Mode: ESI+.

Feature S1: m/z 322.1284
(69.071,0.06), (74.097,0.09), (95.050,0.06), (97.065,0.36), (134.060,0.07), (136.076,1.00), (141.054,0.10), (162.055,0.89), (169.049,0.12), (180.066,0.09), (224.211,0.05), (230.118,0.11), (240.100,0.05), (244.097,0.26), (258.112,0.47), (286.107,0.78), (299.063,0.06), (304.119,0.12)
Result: Likely formula C16H19NO6 ([M+H]+, ion C16H20NO6+). Confidence 0.94. Retention time: 450 s.
Peak assignments: m/z 69.071 C5H9+; m/z 74.097 C4H12N+; m/z 95.050 C6H7O+; m/z 97.065 C6H9O+; m/z 134.060 C8H8NO+; m/z 136.076 C8H10NO+; m/z 141.054 C7H9O3+; m/z 162.055 C9H8NO2+; m/z 169.049 C8H9O4+; m/z 180.066 C9H10NO3+; m/z 230.118 C14H16NO2+; m/z 244.097 C14H14NO3+; m/z 258.112 C15H16NO3+; m/z 304.119 C16H18NO5+

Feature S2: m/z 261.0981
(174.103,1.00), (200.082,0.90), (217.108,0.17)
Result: Likely formula C12H12N4O3 ([M+H]+, ion C12H13N4O3+). Confidence 0.78. Retention time: 459 s.
Peak assignments: m/z 174.103 C10H12N3+; m/z 200.082 C11H10N3O+; m/z 217.108 C11H13N4O+

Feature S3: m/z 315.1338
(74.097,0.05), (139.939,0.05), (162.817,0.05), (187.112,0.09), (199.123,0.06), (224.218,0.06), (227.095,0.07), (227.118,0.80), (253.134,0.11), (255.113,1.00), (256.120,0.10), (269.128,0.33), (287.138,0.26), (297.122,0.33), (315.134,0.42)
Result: Likely formula C17H18N2O4 ([M+H]+, ion C17H19N2O4+). Confidence 0.97. Retention time: 446 s.
Peak assignments: m/z 74.097 C4H12N+; m/z 187.112 C13H15O+; m/z 199.123 C13H15N2+; m/z 227.118 C14H15N2O+; m/z 253.134 C16H17N2O+; m/z 255.113 C15H15N2O2+; m/z 315.134 C17H19N2O4+ precursor

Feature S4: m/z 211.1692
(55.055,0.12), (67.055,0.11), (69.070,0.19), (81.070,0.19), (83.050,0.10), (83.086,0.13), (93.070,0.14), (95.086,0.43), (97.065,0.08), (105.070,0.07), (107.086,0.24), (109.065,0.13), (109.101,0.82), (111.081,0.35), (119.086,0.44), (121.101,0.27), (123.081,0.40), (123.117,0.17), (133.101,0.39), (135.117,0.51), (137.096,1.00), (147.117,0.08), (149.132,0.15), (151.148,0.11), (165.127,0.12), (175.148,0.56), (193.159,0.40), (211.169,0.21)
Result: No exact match. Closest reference: 12-Hydroxy lauric acid, O=C(O)CCCCCCCCCCCO ([M+H-H2O]+ 199.1693), shifted by +12.0000 (+C). Ion formula C13H23O2+. The scaffold is a hypothesis. Retention time: 462 s.
Peak assignments: m/z 55.055 C4H7+; m/z 67.055 C5H7+; m/z 69.070 C5H9+; m/z 81.070 C6H9+; m/z 83.050 C5H7O+; m/z 83.086 C6H11+; m/z 93.070 C7H9+; m/z 95.086 C7H11+; m/z 97.065 C6H9O+; m/z 105.070 C8H9+; m/z 107.086 C8H11+; m/z 109.065 C7H9O+; m/z 109.101 C8H13+; m/z 111.081 C7H11O+; m/z 121.101 C9H13+; m/z 123.081 C8H11O+; m/z 123.117 C9H15+; m/z 133.101 C10H13+; m/z 135.117 C10H15+; m/z 137.096 C9H13O+; m/z 147.117 C11H15+; m/z 149.132 C11H17+; m/z 151.148 C11H19+; m/z 175.148 C13H19+; m/z 193.159 C13H21O+; m/z 211.169 C13H23O2+ precursor

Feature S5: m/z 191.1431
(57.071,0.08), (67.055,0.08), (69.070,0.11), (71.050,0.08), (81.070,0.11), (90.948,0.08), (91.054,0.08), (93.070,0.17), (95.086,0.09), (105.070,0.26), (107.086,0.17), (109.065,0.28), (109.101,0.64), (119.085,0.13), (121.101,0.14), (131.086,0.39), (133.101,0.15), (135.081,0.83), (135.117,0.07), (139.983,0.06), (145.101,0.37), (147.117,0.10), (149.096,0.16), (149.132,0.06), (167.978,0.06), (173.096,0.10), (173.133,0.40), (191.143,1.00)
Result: Composition C13H19O+; not identified further. Confidence 1.00. Retention time: 446 s.
Peak assignments: m/z 57.071 C4H9+; m/z 67.055 C5H7+; m/z 69.070 C5H9+; m/z 71.050 C4H7O+; m/z 81.070 C6H9+; m/z 91.054 C7H7+; m/z 93.070 C7H9+; m/z 95.086 C7H11+; m/z 105.070 C8H9+; m/z 107.086 C8H11+; m/z 109.065 C7H9O+; m/z 109.101 C8H13+; m/z 119.085 C9H11+; m/z 121.101 C9H13+; m/z 131.086 C10H11+; m/z 133.101 C10H13+; m/z 135.081 C9H11O+; m/z 135.117 C10H15+; m/z 145.101 C11H13+; m/z 147.117 C11H15+; m/z 149.096 C10H13O+; m/z 149.132 C11H17+; m/z 173.133 C13H17+; m/z 191.143 C13H19O+ precursor

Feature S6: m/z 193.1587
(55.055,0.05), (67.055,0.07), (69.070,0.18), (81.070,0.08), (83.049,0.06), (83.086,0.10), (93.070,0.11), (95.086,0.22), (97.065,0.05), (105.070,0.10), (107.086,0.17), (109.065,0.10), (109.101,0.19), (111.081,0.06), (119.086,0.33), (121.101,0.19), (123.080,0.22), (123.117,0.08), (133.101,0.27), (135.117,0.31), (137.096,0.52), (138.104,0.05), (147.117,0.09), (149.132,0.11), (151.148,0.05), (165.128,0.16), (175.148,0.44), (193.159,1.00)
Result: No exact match. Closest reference: 12-Hydroxy lauric acid, O=C(O)CCCCCCCCCCCO ([M+H-2H2O]+ 181.1587), shifted by +12.0000 (+C). That gives C13H21O+. The scaffold is a hypothesis. Co-elutes with S4, which gives this ion as a fragment: possibly formed in the source. Retention time: 463 s.
Peak assignments: m/z 55.055 C4H7+; m/z 67.055 C5H7+; m/z 69.070 C5H9+; m/z 81.070 C6H9+; m/z 83.049 C5H7O+; m/z 83.086 C6H11+; m/z 93.070 C7H9+; m/z 95.086 C7H11+; m/z 97.065 C6H9O+; m/z 105.070 C8H9+; m/z 107.086 C8H11+; m/z 109.065 C7H9O+; m/z 109.101 C8H13+; m/z 111.081 C7H11O+; m/z 119.086 C9H11+; m/z 121.101 C9H13+; m/z 123.080 C8H11O+; m/z 123.117 C9H15+; m/z 133.101 C10H13+; m/z 135.117 C10H15+; m/z 137.096 C9H13O+; m/z 147.117 C11H15+; m/z 149.132 C11H17+; m/z 151.148 C11H19+; m/z 175.148 C13H19+; m/z 193.159 C13H21O+ precursor

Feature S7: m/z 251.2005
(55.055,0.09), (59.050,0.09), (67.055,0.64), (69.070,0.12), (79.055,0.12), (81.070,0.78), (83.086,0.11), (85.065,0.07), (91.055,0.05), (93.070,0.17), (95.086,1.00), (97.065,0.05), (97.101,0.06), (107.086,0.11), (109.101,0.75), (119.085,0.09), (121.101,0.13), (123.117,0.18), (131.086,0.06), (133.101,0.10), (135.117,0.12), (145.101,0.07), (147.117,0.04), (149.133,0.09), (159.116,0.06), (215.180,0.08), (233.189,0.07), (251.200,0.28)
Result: Composition C16H27O2+; not identified further. Class: Fatty Acyls. Confidence 1.00. Retention time: 439 s.
Peak assignments: m/z 55.055 C4H7+; m/z 59.050 C3H7O+; m/z 67.055 C5H7+; m/z 69.070 C5H9+; m/z 79.055 C6H7+; m/z 81.070 C6H9+; m/z 83.086 C6H11+; m/z 85.065 C5H9O+; m/z 91.055 C7H7+; m/z 93.070 C7H9+; m/z 95.086 C7H11+; m/z 97.065 C6H9O+; m/z 97.101 C7H13+; m/z 107.086 C8H11+; m/z 109.101 C8H13+; m/z 119.085 C9H11+; m/z 121.101 C9H13+; m/z 123.117 C9H15+; m/z 131.086 C10H11+; m/z 133.101 C10H13+; m/z 135.117 C10H15+; m/z 147.117 C11H15+; m/z 149.133 C11H17+; m/z 215.180 C16H23+; m/z 251.200 C16H27O2+ precursor

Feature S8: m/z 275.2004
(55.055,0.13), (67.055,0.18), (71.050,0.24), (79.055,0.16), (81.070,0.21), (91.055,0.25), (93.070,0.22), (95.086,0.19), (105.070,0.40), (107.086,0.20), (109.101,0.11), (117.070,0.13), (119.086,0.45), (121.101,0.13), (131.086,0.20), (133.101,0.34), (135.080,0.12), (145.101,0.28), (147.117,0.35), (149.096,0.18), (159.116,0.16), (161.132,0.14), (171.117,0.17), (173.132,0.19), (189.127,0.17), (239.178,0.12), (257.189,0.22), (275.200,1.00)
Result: Composition C18H27O2+; not identified further. Class: Fatty Acyls. Confidence 1.00. Retention time: 462 s.
Peak assignments: m/z 55.055 C4H7+; m/z 67.055 C5H7+; m/z 71.050 C4H7O+; m/z 79.055 C6H7+; m/z 81.070 C6H9+; m/z 91.055 C7H7+; m/z 93.070 C7H9+; m/z 95.086 C7H11+; m/z 105.070 C8H9+; m/z 107.086 C8H11+; m/z 109.101 C8H13+; m/z 117.070 C9H9+; m/z 119.086 C9H11+; m/z 121.101 C9H13+; m/z 131.086 C10H11+; m/z 133.101 C10H13+; m/z 135.080 C9H11O+; m/z 145.101 C11H13+; m/z 147.117 C11H15+; m/z 149.096 C10H13O+; m/z 159.116 C12H15+; m/z 161.132 C12H17+; m/z 171.117 C13H15+; m/z 173.132 C13H17+; m/z 189.127 C13H17O+; m/z 275.200 C18H27O2+ precursor

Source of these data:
Organism: Nostoc sp. PCC 7120
Acquired on: Q Exactive HF
Study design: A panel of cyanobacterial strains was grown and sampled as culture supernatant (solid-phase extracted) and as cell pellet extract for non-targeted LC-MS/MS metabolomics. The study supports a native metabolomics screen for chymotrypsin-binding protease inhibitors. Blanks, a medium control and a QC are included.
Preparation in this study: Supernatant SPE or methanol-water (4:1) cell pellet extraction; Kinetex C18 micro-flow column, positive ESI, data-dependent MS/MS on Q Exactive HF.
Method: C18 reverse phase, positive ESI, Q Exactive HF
Extract: solid-phase extraction of supernatant
Material: culture supernatant (SPE)
Title: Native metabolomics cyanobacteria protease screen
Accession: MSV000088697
